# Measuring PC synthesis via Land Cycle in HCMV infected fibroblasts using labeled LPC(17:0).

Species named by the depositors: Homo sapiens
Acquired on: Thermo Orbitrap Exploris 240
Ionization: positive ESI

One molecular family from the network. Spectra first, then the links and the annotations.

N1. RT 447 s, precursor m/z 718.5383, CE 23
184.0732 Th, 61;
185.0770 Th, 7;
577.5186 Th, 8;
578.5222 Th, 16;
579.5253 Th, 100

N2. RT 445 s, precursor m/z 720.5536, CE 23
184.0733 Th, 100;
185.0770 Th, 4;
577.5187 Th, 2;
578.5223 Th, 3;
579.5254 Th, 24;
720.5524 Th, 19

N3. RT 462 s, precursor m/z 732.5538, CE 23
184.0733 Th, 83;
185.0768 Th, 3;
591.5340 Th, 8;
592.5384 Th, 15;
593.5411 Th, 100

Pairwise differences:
N2 - N1: 2.0153 (+H2)
N3 - N1: 14.0156 (+CH2)

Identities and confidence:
N2: [M+H]+ of PC 31:0, C39H78NO8P (rule-based lipid annotation). Sum composition; the individual chains are not resolved.
N1: Ion formula C39H77NO8P+; adduct and structure open. Likely class: Glycerophospholipids.
N3: Ion formula C40H79NO8P+; adduct and structure open.
